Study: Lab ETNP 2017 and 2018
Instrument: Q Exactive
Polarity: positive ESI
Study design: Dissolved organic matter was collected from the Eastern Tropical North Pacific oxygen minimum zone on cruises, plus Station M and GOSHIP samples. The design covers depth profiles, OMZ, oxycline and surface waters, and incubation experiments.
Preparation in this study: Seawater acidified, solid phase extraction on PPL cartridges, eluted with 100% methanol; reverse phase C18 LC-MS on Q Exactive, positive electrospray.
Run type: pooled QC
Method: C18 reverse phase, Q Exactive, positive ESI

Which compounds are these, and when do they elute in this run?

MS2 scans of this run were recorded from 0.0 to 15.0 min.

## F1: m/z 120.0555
120.0556, 100 <C6H6N3+ (precursor)> / 79.0292, 29 <C4H3N2+ (C2H3N lost)> / 93.0447, 27 <C5H5N2+ (HCN lost)> / 105.0698, 1
Ion formula C6H6N3+; adduct and structure open. (p = 1.00). Observed at 0.2 min.

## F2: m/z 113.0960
95.0855, 100 <C7H11+ (H2O lost)> / 113.0961, 57 <C7H13O+ (precursor)> / 95.0492, 12 / 85.0649, 5 <C5H9O+ (C2H4 lost)> / 96.0809, 3 / 81.0335, 3 / 93.0700, 2 / 83.0492, 2
Likely formula C7H12O ([M+H]+, ion C7H13O+). (p = 0.98). Observed at 3.0 min.
Candidates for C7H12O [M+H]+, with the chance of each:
  2-methylcyclohexanone, CC1CCCCC1=O 0.34
  4-Heptenal, CCC=CCCC=O 0.05
  5-Methyl-5-hexen-2-one, C=C(C)CCC(C)=O 0.05
  5-Hepten-2-one, CC=CCCC(C)=O 0.05
  4-methylcyclohexanone, CC1CCC(=O)CC1 0.04
  none of these 0.47

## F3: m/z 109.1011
109.1012, 100 <C8H13+ (precursor)> / 81.0700, 53 <C6H9+ (C2H4 lost)> / 79.0543, 20 <C6H7+ (C2H6 lost)> / 86.0063, 5 / 107.0854, 4 / 91.0540, 2 / 86.0260, 2 / 94.0414, 2 / 80.0622, 1 / 81.0337, 1 / 94.0779, 1
Ion formula C8H13+; adduct and structure open. (p = 1.00). Observed at 4.7 min.

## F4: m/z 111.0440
111.0441, 100 <C6H7O2+ (precursor)> / 83.0493, 24 <C5H7O+ (CO lost)> / 88.0233, 10 / 79.0181, 8 <C5H3O+ (CH4O lost)> / 83.0858, 4 / 93.0698, 3 / 88.0044, 3 / 93.0335, 2 <C6H5O+ (H2O lost)> / 97.0096, 2 / 85.0286, 2 <C4H5O2+ (C2H2 lost)> / 97.0283, 2 <C5H5O2+ (CH2 lost)> / 91.0542, 1 / 95.0493, 1 / 94.0287, 1 / 77.0129, 1 / 87.0047, 1
Ion formula C6H7O2+; adduct and structure open. (p = 0.99). Observed at 3.7 min.
Candidates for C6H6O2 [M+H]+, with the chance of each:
  methyl pent-4-en-2-ynoate, C=CC#CC(=O)OC 0.22
  5-methoxypent-4-en-2-ynal, COC=CC#CC=O 0.03
  none of these 0.75

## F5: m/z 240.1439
117.0546, 100 <C5H9O3+ (C4H13NO3 lost)> / 223.1180, 22 <C9H19O6+ (NH3 lost)> / 163.0966, 7 <C7H15O4+ (C2H7NO2 lost)> / 89.0597, 6 <C4H9O2+ (C5H13NO4 lost)> / 87.0441, 5 <C4H7O2+ (C5H15NO4 lost)> / 222.1114, 4 / 222.0765, 3 / 103.0389, 3 / 222.1472, 3 / 135.0652, 2 / 194.0807, 2 / 133.0858, 2 / 194.1170, 2
Ion formula C9H22NO6+; adduct and structure open. (p = 1.00). Observed at 2.9 min.

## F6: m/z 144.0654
84.0445, 100 / 84.9598, 32 / 144.0655, 15 <C6H10NO3+ (precursor)> / 102.9702, 9 / 79.0180, 7 <C5H3O+ (CH7NO2 lost)> / 116.0705, 5 / 120.9808, 5 / 88.0232, 4
Ion formula C6H10NO3+; adduct and structure open. Another ion of the same compound would help confirm this. (p = 0.91). Observed at 1.5 min.

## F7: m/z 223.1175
117.0546, 100 <C5H9O3+ (C4H10O3 lost)> / 87.0441, 7 <C4H7O2+ (C5H12O4 lost)> / 89.0597, 6 <C4H9O2+ (C5H10O4 lost)> / 163.0978, 4 / 205.1350, 3 / 205.0987, 3 / 178.0861, 3 / 103.0389, 3 / 150.0914, 2
Likely formula C9H18O6 ([M+H]+, ion C9H19O6+). (p = 0.98). Observed at 2.7 min.
Candidates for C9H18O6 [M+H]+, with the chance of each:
  methyl 2-[2-[2-(2-hydroxyethoxy)ethoxy]ethoxy]acetate, COC(=O)COCCOCCOCCO 0.22
  2-[2-(2-hydroxyethoxy)ethoxy]ethyl 2-methoxyacetate, COCC(=O)OCCOCCOCCO 0.12
  none of these 0.66

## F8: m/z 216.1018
216.1020, 100 <C13H14NO2+ (precursor)> / 198.0912, 21 <C13H12NO+ (H2O lost)> / 174.0905, 4 <C11H12NO+ (C2H2O lost)> / 188.1053, 2 / 200.0706, 1 <C12H10NO2+ (CH4 lost)> / 198.0581, 1 / 198.1285, 1 / 188.0708, 1 <C11H10NO2+ (C2H4 lost)> / 183.0674, 1 / 171.0798, 1
Likely formula C13H13NO2 ([M+H]+, ion C13H14NO2+). (p = 0.91). Observed at 4.8 min.

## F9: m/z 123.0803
123.0804, 100 <C8H11O+ (precursor)> / 79.0180, 54 <C5H3O+ (C3H8 lost)> / 88.0232, 24 / 100.0242, 4 / 89.0220, 2 / 95.0855, 1 / 95.0491, 1 / 118.0347, 1
Likely formula C8H10O ([M+H]+, ion C8H11O+). (p = 0.94). Observed at 0.9 min.

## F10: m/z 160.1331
97.1012, 100 <C7H13+ (CH5NO2 lost)> / 125.0961, 61 <C8H13O+ (H2O + NH3 lost)> / 83.0857, 49 <C6H11+ (C2H7NO2 lost)> / 107.0855, 30 <C8H11+ (2 H2O + NH3 lost)> / 79.0544, 18 <C6H7+ (C2H11NO2 lost)> / 142.1228, 17 <C8H16NO+ (H2O lost)> / 81.0700, 11 <C6H9+ (C2H9NO2 lost)> / 143.1065, 9 <C8H15O2+ (NH3 lost)> / 86.0602, 8 <C4H8NO+ (C4H10O lost)> / 100.1120, 6 <C6H14N+ (C2H4O2 lost)> / 100.0754, 5 <C5H10NO+ (C3H8O lost)> / 83.0493, 3 / 160.1333, 3 <C8H18NO2+ (precursor)> / 145.0882, 2
Ion formula C8H18NO2+; adduct and structure open. (p = 1.00). Observed at 3.2 min.

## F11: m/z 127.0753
81.0700, 100 <C6H9+ (CH2O2 lost)> / 109.0649, 86 <C7H9O+ (H2O lost)> / 127.0754, 64 <C7H11O2+ (precursor)> / 79.0544, 22 <C6H7+ (CH4O2 lost)> / 85.0649, 14 <C5H9O+ (C2H2O lost)> / 109.1011, 9 / 109.0284, 9 / 83.0492, 6 <C5H7O+ (C2H4O lost)> / 99.0804, 4 <C6H11O+ (CO lost)> / 95.0492, 4 <C6H7O+ (CH4O lost)> / 81.0337, 3 / 85.0284, 2
Likely formula C7H10O2 ([M+H]+, ion C7H11O2+). (p = 0.95). Observed at 4.2 min.
Candidates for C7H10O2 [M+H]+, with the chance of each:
  CC1CC(C)C(=O)C1=O 0.30
  1-Cyclohexene-1-carboxylic acid, O=C(O)C1=CCCCC1 0.11
  3,4-Dimethyl-1,2-cyclopentanedione, CC1CC(=O)C(=O)C1C 0.05
  3-Methyl-1,2-cyclohexanedione, CC1CCCC(=O)C1=O 0.05
  3,3-dimethylcyclopentane-1,2-dione, CC1(C)CCC(=O)C1=O 0.03
  none of these 0.46

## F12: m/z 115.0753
97.0648, 100 <C6H9O+ (H2O lost)> / 115.0754, 16 <C6H11O2+ (precursor)> / 87.0441, 14 <C4H7O2+ (C2H4 lost)> / 79.0544, 12 <C6H7+ (2 H2O lost)> / 97.0282, 4 / 80.0346, 2
Likely formula C6H10O2 ([M+H]+, ion C6H11O2+). (p = 0.95). Observed at 1.9 min.
Candidates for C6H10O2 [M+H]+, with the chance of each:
  3-hexenoic acid, CCC=CCC(=O)O 0.19
  5-Hexanolide, CC1CCCC(=O)O1 0.06
  Hexane-2,5-dione, CC(=O)CCC(C)=O 0.06
  4-Methyl-2-pentenoic acid, CC(C)C=CC(=O)O 0.05
  Cyclopentanecarboxylic acid, O=C(O)C1CCCC1 0.04
  none of these 0.60

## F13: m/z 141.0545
123.0440, 100 <C7H7O2+ (H2O lost)> / 81.0337, 26 <C5H5O+ (C2H4O2 lost)> / 141.0549, 18 <C7H9O3+ (precursor)> / 95.0491, 17 <C6H7O+ (CH2O2 lost)> / 95.0855, 5 / 109.0284, 5 <C6H5O2+ (CH4O lost)> / 100.0243, 3 / 113.0598, 3 / 123.0800, 3 / 128.0341, 3 / 81.0696, 2
Likely formula C7H8O3 ([M+H]+, ion C7H9O3+). (p = 0.91). Observed at 2.5 min.
Candidates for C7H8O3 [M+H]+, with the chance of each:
  2-(2-oxopropyl)-2H-furan-5-one, CC(=O)CC1C=CC(=O)O1 0.07
  4-(2-oxopropyl)-2H-furan-5-one, CC(=O)CC1=CCOC1=O 0.05
  1-acetyl-3-oxabicyclo[3.1.0]hexan-2-one, CC(=O)C12CC1COC2=O 0.04
  5-acetyl-5-methylfuran-2-one, CC(=O)C1(C)C=CC(=O)O1 0.03
  4-acetyl-2,3-dihydropyran-6-one, CC(=O)C1=CC(=O)OCC1 0.03
  none of these 0.78

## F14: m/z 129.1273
111.1168, 100 <C8H15+ (H2O lost)> / 97.0648, 35 / 83.0857, 17 <C6H11+ (C2H6O lost)> / 83.0492, 15 / 101.0711, 12 / 86.0064, 11 / 111.0805, 11 / 111.0439, 10 / 97.0280, 9 / 86.0258, 8 / 87.0804, 7 <C5H11O+ (C3H6 lost)> / 101.0601, 7 / 79.0181, 7 / 87.0438, 5 / 109.9679, 4
Ion formula C8H17O+; adduct and structure open. (p = 1.00). Observed at 3.6 min.

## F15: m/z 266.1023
266.1025, 100 <C13H16NO5+ (precursor)> / 238.1076, 50 <C12H16NO4+ (CO lost)> / 248.0920, 13 <C13H14NO4+ (H2O lost)> / 248.1285, 13 / 202.0860, 12 <C12H12NO2+ (CH2O2 + H2O lost)> / 220.0969, 9 <C12H14NO3+ (CH2O2 lost)> / 174.0911, 7 <C11H12NO+ (C2H4O4 lost)> / 192.1016, 5 <C11H14NO2+ (C2H2O3 lost)> / 230.0818, 5 <C13H12NO3+ (2 H2O lost)> / 220.1319, 5 / 204.1022, 4 <C12H14NO2+ (CH2O3 lost)> / 234.1126, 4 / 206.1171, 3 / 146.0958, 3 <C10H12N+ (C3H4O5 lost)> / 234.0765, 3 <C12H12NO4+ (CH4O lost)> / 248.1680, 3 / 178.0856, 3 <C10H12NO2+ (C3H4O3 lost)> / 202.1217, 3 / 230.1166, 3 / 206.0801, 2 / 176.1060, 2 <C11H14NO+ (C2H2O4 lost)> / 249.1295, 2
Ion formula C13H16NO5+; adduct and structure open. (p = 0.99). Observed at 3.5 min.

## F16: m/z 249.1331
111.0441, 100 <C6H7O2+ (C5H14O4 lost)> / 115.0754, 79 <C6H11O2+ (C5H10O4 lost)> / 129.0546, 56 <C6H9O3+ (C5H12O3 lost)> / 161.0810, 50 <C7H13O4+ (C4H8O2 lost)> / 155.0703, 45 <C8H11O3+ (C3H10O3 lost)> / 187.0967, 40 <C9H15O4+ (C2H6O2 lost)> / 143.0704, 39 <C7H11O3+ (C4H10O3 lost)> / 217.1079, 37 <C10H17O5+ (CH4O lost)> / 173.0811, 29 <C8H13O4+ (C3H8O2 lost)> / 203.1057, 23 / 83.0493, 21 <C5H7O+ (C6H14O5 lost)> / 161.0961, 18 / 189.0899, 17 / 175.1117, 16 / 157.1011, 14 / 97.0648, 13 <C6H9O+ (C5H12O5 lost)> / 133.1011, 13 <C10H13+ (CH8O6 lost)> / 119.0854, 12 <C9H11+ (C2H10O6 lost)> / 145.1010, 11 / 159.1170, 11 / 189.1269, 11 / 231.1026, 11
Likely formula C11H20O6 ([M+H]+, ion C11H21O6+). (p = 0.97). Observed at 4.8 min.

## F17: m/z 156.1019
156.1021, 100 <C8H14NO2+ (precursor)> / 111.0805, 89 <C7H11O+ (CH3NO lost)> / 139.0754, 82 <C8H11O2+ (NH3 lost)> / 97.0649, 77 <C6H9O+ (C2H5NO lost)> / 93.0700, 54 <C7H9+ (CH5NO2 lost)> / 83.0856, 37 <C6H11+ (C2H3NO2 lost)> / 138.0913, 28 <C8H12NO+ (H2O lost)> / 121.0647, 27 <C8H9O+ (H2O + NH3 lost)> / 95.0492, 26 <C6H7O+ (C2H7NO lost)> / 110.0966, 21 <C7H12N+ (CH2O2 lost)> / 95.0856, 20 <C7H11+ (CH3NO2 lost)> / 79.0544, 17 <C6H7+ (C2H7NO2 lost)> / 142.0498, 15 / 114.0915, 14 <C6H12NO+ (C2H2O lost)> / 114.0550, 14 <C5H8NO2+ (C3H6 lost)> / 96.0806, 12 <C6H10N+ (C2H4O2 lost)> / 128.1070, 12 <C7H14NO+ (CO lost)> / 86.0965, 10 <C5H12N+ (C3H2O2 lost)> / 124.0759, 10 <C7H10NO+ (CH4O lost)> / 115.0755, 10 <C6H11O2+ (C2H3N lost)> / 110.0601, 7 <C6H8NO+ (C2H6O lost)> / 91.0543, 6 <C7H7+ (CH7NO2 lost)>
Ion formula C8H14NO2+; adduct and structure open. (p = 0.99). Observed at 3.1 min.

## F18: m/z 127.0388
109.0284, 100 <C6H5O2+ (H2O lost)> / 127.0390, 45 <C6H7O3+ (precursor)> / 81.0336, 41 <C5H5O+ (CH2O2 lost)> / 95.0128, 17 <C5H3O2+ (CH4O lost)> / 81.0701, 8 / 83.0494, 5 <C5H7O+ (CO2 lost)> / 109.0649, 4 / 83.0127, 3 / 79.0543, 3 / 84.9595, 3 / 85.0647, 2 / 99.0440, 2
Ion formula C6H7O3+; adduct and structure open. (p = 1.00). Observed at 1.7 min.
